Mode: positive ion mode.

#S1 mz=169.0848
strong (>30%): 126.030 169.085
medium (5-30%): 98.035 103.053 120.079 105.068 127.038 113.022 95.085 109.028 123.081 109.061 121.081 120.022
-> Ion C9H13O3+, likely [M+H]+ of C9H12O3; structure open. (p = 0.72). tR 358 s.
Peak assignments: 169.085: precursor; 127.038: C6H7O3+ (loss of C3H6); 123.081: C8H11O+ (loss of CH2O2); 113.022: C5H5O3+ (loss of C4H8); 109.028: C6H5O2+ (loss of C3H8O); 105.068: C8H9+ (loss of CH2O2 + H2O); 103.053: C8H7+ (loss of CH6O3); 95.085: C7H11+ (loss of C2H2O3)
Candidates for C9H12O3 [M+H]+, with the chance of each: 4-hydroxy-6-isobutyl-2-pyrone, CC(C)Cc1cc(O)cc(=O)o1 (14%); 6-butyl-4-hydroxypyran-2-one, CCCCc1cc(O)cc(=O)o1 (8%); 2-butyl-3-hydroxypyran-4-one, CCCCc1occc(=O)c1O (6%); something else (72%)

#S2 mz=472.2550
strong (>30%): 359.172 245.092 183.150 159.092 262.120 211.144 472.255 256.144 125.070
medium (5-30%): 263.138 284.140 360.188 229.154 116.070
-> Ion C24H34N5O5+, likely [M+H]+ of C24H33N5O5; structure open. Class: Polypeptides. (p = 0.96). tR 309 s.
Peak assignments: 472.255: precursor; 360.188: C19H26N3O4+; 263.138: C14H19N2O3+; 256.144: C15H18N3O+; 229.154: C11H21N2O3+; 211.144: C11H19N2O2+; 183.150: C10H19N2O+; 159.092: C10H11N2+; 125.070: C6H9N2O+; 116.070: C5H10NO2+
Candidates for C24H33N5O5 [M+H]+, with the chance of each: CC(C)CC(N)C(=O)N1CCCC1C(=O)NC(Cc1c[nH]c2ccccc12)C(=O)NCC(=O)O (in silico) (5%); CCC(C)C(N)C(=O)N1CCCC1C(=O)NC(Cc1c[nH]c2ccccc12)C(=O)NCC(=O)O (in silico) (5%); something else (90%)

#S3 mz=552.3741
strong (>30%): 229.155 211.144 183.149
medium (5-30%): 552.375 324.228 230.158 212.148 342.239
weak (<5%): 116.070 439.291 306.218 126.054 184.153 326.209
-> Ion C28H50N5O6+, likely [M+H]+ of C28H49N5O6; structure open. Class: Carboxylic acids and derivatives. (p = 0.97). tR 367 s.
Peak assignments: 552.375: precursor; 324.228: C17H30N3O3+; 211.144: C11H19N2O2+; 183.149: C10H19N2O+; 116.070: C5H10NO2+
Candidates for C28H49N5O6 [M+H]+, with the chance of each: CC(C)CC(N)C(=O)N1CCCC1C(=O)NC(CC(C)C)C(=O)N1CCCC1C(=O)NC(CC(C)C)C(=O)O (33%); CCC(C)C(N)C(=O)N1CCCC1C(=O)NC(C(=O)N1CCCC1C(=O)NC(C(=O)O)C(C)CC)C(C)CC (in silico) (10%); something else (57%)

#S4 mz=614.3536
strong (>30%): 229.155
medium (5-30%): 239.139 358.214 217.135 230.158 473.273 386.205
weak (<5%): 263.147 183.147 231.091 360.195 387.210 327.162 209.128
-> Ion C32H48N5O7+, likely [M+H]+ of C32H47N5O7; structure open. (p = 0.94). tR 434 s.
Peak assignments: 229.155: C11H21N2O3+; 217.135: C13H17N2O+; 183.147: C10H19N2O+

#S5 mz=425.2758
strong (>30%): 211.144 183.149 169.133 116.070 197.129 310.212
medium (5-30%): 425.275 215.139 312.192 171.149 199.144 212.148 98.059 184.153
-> Ion C21H37N4O5+, likely [M+H]+ of C21H36N4O5; structure open. (p = 0.98). tR 285 s.
Peak assignments: 425.275: precursor; 310.212: C16H28N3O3+; 215.139: C10H19N2O3+; 211.144: C11H19N2O2+; 199.144: C10H19N2O2+; 197.129: C10H17N2O2+; 183.149: C10H19N2O+; 171.149: C9H19N2O+; 169.133: C9H17N2O+; 116.070: C5H10NO2+; 98.059: C5H8NO+
Candidates for C21H36N4O5 [M+H]+, with the chance of each: CC(C)CC(N)C(=O)N1CCCC1C(=O)NC(C(=O)N1CCCC1C(=O)O)C(C)C (in silico) (14%); CCC(C)C(N)C(=O)N1CCCC1C(=O)NC(C(=O)N1CCCC1C(=O)O)C(C)C (in silico) (4%); something else (82%)

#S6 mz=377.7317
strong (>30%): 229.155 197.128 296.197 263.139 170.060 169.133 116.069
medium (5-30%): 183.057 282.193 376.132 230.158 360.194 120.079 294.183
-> No annotation. tR 366 s.

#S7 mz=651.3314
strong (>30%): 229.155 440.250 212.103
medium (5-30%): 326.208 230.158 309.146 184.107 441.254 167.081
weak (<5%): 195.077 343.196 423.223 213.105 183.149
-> Ion C30H47N6O10+, likely [M+H]+ of C30H46N6O10; structure open. (p = 0.96). tR 363 s.
Peak assignments: 212.103: C9H14N3O3+; 195.077: C9H11N2O3+; 184.107: C8H14N3O2+; 167.081: C8H11N2O2+

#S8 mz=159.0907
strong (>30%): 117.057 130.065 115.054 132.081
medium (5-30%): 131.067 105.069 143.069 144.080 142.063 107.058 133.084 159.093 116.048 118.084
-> Composition C10H11N2+; not identified further. Class: Indoles and derivatives. (p = 1.00). tR 101 s.
Peak assignments: 159.093: precursor; 142.063: C10H8N+ (loss of NH3); 132.081: C9H10N+ (loss of HCN); 130.065: C9H8N+ (loss of CH3N); 116.048: C8H6N+ (loss of C2H5N); 115.054: C9H7+ (loss of CH4N2); 107.058: C6H7N2+ (loss of C4H4); 105.069: C8H9+ (loss of C2H2N2)

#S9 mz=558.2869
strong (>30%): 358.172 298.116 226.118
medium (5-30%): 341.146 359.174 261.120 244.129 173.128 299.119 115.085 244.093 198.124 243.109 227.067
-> Ion C23H40N7O9+, likely [M+H]+ of C23H39N7O9; structure open. Class: Polypeptides. (p = 0.98). tR 106 s.
Peak assignments: 358.172: C14H24N5O6+; 341.146: C14H21N4O6+; 226.118: C10H16N3O3+; 173.128: C8H17N2O2+; 115.085: C5H11N2O+

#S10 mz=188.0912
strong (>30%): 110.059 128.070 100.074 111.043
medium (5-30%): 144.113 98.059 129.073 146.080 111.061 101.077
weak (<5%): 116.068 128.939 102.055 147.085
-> Composition C8H14NO4+; not identified further. (p = 1.00). tR 342 s.
Peak assignments: 146.080: C6H12NO3+ (loss of C2H2O); 128.070: C6H10NO2+ (loss of C2H4O2); 116.068: C5H10NO2+ (loss of C3H4O2); 111.043: C6H7O2+ (loss of C2H7NO2); 110.059: C6H8NO+ (loss of C2H6O3); 100.074: C5H10NO+ (loss of C3H4O3); 98.059: C5H8NO+ (loss of C3H6O3)

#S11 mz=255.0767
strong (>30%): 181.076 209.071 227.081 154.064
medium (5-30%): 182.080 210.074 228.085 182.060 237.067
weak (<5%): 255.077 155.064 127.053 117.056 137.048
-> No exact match. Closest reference: 3-(9H-pyrido(3,4-b)indol-1-yl)propanoic acid, O=C(O)CCc1nccc2c1[nH]c1ccccc12 ([M+H]+ 241.0972), shifted by +13.9793 (+O -H2). (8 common, 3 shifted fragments) Formula C14H10N2O3, [M+H]+. The scaffold is a hypothesis. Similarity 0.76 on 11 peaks. tR 412 s.
Peak assignments: 255.077: precursor; 209.071: C13H9N2O+ (loss of CH2O2); 182.060: C12H8NO+ (loss of C2H3NO2); 181.076: C12H9N2+ (loss of C2H2O3); 154.064: C11H8N+

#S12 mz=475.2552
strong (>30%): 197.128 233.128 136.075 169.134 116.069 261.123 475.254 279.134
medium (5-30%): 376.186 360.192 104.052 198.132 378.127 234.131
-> Ion C24H35N4O6+, likely [M+H]+ of C24H34N4O6; structure open. Class: Polypeptides. (p = 0.97). tR 250 s.
Peak assignments: 475.254: precursor; 376.186: C19H26N3O5+ (loss of C5H9NO); 360.192: C19H26N3O4+; 197.128: C10H17N2O2+; 169.134: C9H17N2O+; 136.075: C8H10NO+; 116.069: C5H10NO2+
Candidates for C24H34N4O6 [M+H]+, with the chance of each: CC(C)C(N)C(=O)N1CCCC1C(=O)NC(Cc1ccc(O)cc1)C(=O)N1CCCC1C(=O)O (in silico) (23%); something else (77%)

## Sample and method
Sample origin: Photorhabdus or Xenorhabdus
Instrument: impact
Preparation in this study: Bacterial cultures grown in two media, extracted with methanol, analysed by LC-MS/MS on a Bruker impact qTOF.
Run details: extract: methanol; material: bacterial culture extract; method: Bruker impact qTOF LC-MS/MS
Data set: PhotoXeno Thai screen
Accession: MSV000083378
